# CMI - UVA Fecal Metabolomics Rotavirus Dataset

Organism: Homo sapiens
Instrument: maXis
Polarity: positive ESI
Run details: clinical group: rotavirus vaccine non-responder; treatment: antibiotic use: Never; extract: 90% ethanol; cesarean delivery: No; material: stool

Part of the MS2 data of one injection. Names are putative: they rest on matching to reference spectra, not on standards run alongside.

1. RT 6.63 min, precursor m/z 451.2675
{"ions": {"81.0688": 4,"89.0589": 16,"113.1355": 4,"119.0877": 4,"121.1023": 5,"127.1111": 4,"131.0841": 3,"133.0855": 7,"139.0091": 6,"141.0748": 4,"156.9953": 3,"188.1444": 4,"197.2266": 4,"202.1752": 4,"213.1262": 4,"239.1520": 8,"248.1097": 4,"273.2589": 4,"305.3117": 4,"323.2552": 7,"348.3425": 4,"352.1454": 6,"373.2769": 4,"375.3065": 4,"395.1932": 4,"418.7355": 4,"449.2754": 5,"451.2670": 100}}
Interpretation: No confident match or formula.

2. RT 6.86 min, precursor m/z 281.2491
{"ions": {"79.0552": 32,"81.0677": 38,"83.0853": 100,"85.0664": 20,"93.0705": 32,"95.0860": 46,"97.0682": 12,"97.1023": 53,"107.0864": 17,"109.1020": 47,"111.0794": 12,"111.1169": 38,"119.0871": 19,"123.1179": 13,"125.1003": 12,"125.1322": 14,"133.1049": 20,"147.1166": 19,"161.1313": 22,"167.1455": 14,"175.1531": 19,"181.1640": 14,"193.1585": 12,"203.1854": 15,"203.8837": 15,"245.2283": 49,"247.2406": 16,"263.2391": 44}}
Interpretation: The ion is C18H33O2+. (p = 1.00)

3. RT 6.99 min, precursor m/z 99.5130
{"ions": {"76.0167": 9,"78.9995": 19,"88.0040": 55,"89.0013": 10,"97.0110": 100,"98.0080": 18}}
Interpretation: No confident match or formula.

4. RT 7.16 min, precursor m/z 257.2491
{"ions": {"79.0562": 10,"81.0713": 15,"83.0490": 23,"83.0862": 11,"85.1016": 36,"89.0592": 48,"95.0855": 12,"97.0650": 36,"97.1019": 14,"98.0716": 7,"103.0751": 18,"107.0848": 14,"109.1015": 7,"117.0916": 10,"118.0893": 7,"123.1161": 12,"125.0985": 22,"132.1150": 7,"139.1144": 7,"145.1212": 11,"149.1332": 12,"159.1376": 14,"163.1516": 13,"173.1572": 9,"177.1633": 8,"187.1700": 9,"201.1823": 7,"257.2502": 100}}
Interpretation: The ion is C16H33O2+. May be an in-source fragment. (p = 1.00)

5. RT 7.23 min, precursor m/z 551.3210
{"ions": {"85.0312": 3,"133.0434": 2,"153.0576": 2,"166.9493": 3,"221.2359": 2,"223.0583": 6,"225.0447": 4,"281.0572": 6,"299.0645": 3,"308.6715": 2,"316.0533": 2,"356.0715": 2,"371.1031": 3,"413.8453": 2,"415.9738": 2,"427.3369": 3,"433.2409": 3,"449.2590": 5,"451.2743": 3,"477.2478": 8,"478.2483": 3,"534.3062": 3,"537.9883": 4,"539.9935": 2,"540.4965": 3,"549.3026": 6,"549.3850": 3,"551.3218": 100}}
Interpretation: No confident match or formula.

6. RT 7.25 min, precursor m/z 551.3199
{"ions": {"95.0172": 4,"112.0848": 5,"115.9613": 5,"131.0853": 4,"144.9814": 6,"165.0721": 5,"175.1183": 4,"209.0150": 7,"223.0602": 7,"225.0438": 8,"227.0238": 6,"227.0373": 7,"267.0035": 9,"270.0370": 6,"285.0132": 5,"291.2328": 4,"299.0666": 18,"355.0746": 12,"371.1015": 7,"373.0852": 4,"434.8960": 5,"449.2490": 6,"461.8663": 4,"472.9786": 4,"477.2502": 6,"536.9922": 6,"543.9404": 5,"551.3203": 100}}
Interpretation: Unassigned.

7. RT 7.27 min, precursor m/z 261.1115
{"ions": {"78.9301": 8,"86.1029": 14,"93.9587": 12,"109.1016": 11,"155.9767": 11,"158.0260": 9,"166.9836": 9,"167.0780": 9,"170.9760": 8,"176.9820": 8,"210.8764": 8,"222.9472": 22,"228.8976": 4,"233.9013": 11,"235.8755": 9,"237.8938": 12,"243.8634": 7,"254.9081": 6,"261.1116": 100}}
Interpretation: Unknown.

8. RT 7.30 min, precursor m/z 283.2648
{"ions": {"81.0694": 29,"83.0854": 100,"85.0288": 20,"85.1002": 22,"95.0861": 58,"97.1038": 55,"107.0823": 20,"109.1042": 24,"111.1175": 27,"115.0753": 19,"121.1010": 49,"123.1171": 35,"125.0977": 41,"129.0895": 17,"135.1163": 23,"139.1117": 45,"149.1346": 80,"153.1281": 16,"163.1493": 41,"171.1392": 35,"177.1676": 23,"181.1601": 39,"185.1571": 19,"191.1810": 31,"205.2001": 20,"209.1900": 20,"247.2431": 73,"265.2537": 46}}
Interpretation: The ion is C18H35O2+. (p = 1.00)

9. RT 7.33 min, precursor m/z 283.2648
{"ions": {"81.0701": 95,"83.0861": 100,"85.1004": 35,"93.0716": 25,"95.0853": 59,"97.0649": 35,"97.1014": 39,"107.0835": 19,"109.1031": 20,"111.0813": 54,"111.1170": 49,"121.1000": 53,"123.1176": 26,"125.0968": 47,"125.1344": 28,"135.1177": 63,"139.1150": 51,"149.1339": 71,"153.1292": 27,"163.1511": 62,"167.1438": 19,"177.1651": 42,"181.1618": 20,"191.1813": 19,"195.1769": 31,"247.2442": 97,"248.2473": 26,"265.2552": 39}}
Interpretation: The ion is C18H35O2+. (p = 1.00)

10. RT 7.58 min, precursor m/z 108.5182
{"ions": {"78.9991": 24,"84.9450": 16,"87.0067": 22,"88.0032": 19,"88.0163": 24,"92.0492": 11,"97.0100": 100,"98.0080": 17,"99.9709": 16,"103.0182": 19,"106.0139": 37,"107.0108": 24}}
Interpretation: No annotation.

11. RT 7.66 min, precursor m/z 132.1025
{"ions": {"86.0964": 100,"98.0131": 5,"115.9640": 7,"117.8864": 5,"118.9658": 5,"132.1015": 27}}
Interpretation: Ion C6H14NO2+, likely [M+H]+ of C6H13NO2; structure open. (p = 0.97).
Ranked candidates for C6H13NO2 [M+H]+: 30% Isoleucine, CCC(C)C(N)C(=O)O | 5% Leucine, CC(C)CC(N)C(=O)O | 65% none of these

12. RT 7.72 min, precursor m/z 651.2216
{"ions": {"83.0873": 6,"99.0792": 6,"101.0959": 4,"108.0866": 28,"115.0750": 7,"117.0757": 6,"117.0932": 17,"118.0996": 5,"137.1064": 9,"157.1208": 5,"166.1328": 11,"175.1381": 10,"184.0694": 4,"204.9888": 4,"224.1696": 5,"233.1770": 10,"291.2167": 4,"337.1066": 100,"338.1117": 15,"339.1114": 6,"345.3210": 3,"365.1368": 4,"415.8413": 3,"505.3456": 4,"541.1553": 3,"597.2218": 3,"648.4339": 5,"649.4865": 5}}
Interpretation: The ion is C36H36NaO10+. (p = 0.96)

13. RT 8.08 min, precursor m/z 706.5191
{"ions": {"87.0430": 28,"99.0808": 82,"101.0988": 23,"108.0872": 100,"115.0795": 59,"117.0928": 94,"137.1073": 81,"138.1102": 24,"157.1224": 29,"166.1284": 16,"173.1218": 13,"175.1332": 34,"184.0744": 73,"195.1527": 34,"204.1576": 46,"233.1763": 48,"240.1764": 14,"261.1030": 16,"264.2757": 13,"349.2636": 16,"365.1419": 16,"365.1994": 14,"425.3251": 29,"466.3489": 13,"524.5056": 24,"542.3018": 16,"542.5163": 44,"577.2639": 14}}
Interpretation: Unassigned.

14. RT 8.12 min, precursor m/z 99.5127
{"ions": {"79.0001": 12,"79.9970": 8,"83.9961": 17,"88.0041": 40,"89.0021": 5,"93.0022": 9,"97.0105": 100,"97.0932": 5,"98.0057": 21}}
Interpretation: Unknown.

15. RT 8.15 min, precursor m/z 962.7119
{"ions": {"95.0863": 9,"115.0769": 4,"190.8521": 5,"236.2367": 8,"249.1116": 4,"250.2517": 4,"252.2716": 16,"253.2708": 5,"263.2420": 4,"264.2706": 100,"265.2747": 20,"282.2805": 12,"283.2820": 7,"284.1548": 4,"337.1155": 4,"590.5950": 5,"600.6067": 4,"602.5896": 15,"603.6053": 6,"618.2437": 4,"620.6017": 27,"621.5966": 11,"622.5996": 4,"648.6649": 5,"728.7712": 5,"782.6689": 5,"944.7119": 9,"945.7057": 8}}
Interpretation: Unknown.

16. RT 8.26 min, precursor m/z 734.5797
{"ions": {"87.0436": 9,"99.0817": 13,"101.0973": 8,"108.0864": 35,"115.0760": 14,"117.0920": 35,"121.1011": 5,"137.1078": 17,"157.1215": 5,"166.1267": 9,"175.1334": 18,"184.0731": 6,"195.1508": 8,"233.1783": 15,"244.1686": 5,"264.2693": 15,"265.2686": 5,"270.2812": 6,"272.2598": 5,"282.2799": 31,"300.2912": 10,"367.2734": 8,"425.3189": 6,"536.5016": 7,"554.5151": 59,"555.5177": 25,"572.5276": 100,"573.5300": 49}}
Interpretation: Ion C40H80NO10+, likely [M+H]+ of C40H79NO10; structure open. (p = 0.94)

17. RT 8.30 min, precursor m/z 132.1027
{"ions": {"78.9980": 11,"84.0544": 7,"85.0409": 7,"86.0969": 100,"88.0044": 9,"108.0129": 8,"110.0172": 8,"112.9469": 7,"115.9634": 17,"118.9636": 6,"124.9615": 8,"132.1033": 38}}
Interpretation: Ion C6H14NO2+, likely [M+H]+ of C6H13NO2; structure open. (p = 0.96).
Ranked candidates for C6H13NO2 [M+H]+: 9% Leucine, CC(C)CC(N)C(=O)O | 5% Isoleucine, CCC(C)C(N)C(=O)O | 86% none of these

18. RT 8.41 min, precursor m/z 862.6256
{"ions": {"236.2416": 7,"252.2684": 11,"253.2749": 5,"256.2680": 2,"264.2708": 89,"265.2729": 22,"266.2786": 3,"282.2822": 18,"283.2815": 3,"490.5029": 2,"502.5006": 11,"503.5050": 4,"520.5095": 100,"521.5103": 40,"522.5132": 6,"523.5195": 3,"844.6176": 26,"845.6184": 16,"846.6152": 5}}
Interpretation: Lipid Hex2Cer 18:1;O2/16:0 (C46H87NO13, [M+H]+), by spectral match.

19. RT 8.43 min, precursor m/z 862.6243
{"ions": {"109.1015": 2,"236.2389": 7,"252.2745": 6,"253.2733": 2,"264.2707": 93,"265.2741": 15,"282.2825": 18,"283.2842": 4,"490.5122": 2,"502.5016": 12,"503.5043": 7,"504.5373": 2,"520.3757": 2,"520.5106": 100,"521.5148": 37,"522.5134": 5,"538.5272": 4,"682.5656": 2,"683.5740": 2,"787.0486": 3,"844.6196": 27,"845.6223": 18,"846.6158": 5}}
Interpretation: Lipid Hex2Cer 18:1;O2/16:0 (C46H87NO13, [M+H]+), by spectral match.

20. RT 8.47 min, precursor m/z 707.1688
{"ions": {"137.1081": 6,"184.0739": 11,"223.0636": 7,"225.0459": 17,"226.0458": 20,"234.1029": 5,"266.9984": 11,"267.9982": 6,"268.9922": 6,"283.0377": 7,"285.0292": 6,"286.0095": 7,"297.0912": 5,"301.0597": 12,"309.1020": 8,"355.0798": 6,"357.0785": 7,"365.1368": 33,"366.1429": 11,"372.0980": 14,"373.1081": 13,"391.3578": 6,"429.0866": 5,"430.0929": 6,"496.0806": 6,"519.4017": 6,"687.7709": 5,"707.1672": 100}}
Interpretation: Unassigned.

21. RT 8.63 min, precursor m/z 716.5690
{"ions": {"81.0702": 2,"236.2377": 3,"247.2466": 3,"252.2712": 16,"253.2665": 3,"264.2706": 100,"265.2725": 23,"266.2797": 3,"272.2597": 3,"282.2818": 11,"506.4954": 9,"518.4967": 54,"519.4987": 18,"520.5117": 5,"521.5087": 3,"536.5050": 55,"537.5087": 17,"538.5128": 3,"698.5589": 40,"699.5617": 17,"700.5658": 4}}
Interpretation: Ion C40H78NO9+, likely [M+H]+ of C40H77NO9; structure open. (p = 0.99)

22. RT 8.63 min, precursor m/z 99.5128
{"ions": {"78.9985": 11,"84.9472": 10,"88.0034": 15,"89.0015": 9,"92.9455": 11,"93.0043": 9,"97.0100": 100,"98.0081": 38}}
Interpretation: No confident match or formula.
